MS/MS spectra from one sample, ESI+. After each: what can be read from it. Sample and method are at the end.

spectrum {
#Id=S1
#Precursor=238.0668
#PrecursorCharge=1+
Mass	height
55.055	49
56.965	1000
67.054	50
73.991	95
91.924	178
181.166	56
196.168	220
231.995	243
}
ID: No confident match or formula. It comes off at 7.7 min.

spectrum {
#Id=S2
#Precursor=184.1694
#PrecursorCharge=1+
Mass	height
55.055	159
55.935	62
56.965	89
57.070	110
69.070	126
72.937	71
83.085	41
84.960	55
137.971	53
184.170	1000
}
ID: Ion formula C11H22NO+; adduct and structure open. (p = 0.98). It comes off at 7.2 min.
Assigned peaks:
184.170 C11H22NO+ precursor
83.085 C6H11+ (C5H11NO lost)
69.070 C5H9+ (C6H13NO lost)
57.070 C4H9+ (C7H13NO lost)
55.055 C4H7+ (C7H15NO lost)

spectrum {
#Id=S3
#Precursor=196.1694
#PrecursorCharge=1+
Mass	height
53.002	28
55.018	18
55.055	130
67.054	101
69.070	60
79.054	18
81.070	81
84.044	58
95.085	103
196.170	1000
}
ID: Ion C12H22NO+, likely [M+H]+ of C12H21NO; structure open. (p = 0.74). It comes off at 7.4 min.
Assigned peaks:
196.170 C12H22NO+ precursor
95.085 C7H11+ (C5H11NO lost)
84.044 C4H6NO+ (C8H16 lost)
81.070 C6H9+ (C6H13NO lost)
79.054 C6H7+ (C6H15NO lost)
69.070 C5H9+ (C7H13NO lost)
67.054 C5H7+ (C7H15NO lost)
55.055 C4H7+ (C8H15NO lost)
55.018 C3H3O+ (C9H19N lost)
53.002 C3HO+ (C9H21N lost)
Structure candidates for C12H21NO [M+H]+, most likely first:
5-[(E)-oct-1-enyl]pyrrolidin-2-one, CCCCCCC=CC1CCC(=O)N1 (16%)
other (84%)

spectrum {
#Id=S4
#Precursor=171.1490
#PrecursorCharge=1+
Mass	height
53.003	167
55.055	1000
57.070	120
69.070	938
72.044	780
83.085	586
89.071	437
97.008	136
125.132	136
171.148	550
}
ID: Ion C9H19N2O+, likely [M+H]+ of C9H18N2O; structure open. (p = 0.93). It comes off at 7.7 min.
Assigned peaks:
171.148 C9H19N2O+ precursor
89.071 C3H9N2O+ (C6H10 lost)
83.085 C6H11+ (C3H8N2O lost)
72.044 C3H6NO+ (C6H13N lost)
69.070 C5H9+ (C4H10N2O lost)
57.070 C4H9+ (C5H10N2O lost)
55.055 C4H7+ (C5H12N2O lost)
53.003 C3HO+ (C6H18N2 lost)
Structure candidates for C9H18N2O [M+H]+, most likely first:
3-Cyclohexyl-1,1-dimethylurea, CN(C)C(=O)NC1CCCCC1 (30%)
N,N,4,4,6-pentamethyl-5,6-dihydro-1,3-oxazin-2-amine, CC1CC(C)(C)N=C(N(C)C)O1 (3%)
other (67%)

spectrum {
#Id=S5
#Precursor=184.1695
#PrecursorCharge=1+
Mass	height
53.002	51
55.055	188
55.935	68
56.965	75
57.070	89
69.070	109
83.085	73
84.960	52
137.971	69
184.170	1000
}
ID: Ion formula C11H22NO+; adduct and structure open. (p = 0.98). It comes off at 7.6 min.
Assigned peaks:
184.170 C11H22NO+ precursor
83.085 C6H11+ (C5H11NO lost)
69.070 C5H9+ (C6H13NO lost)
57.070 C4H9+ (C7H13NO lost)
55.055 C4H7+ (C7H15NO lost)
53.002 C3HO+ (C8H21N lost)

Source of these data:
Sample origin: Homo sapiens
MS platform: Q Exactive
Material: plasma
Clinical group: first episode psychosis
Dataset: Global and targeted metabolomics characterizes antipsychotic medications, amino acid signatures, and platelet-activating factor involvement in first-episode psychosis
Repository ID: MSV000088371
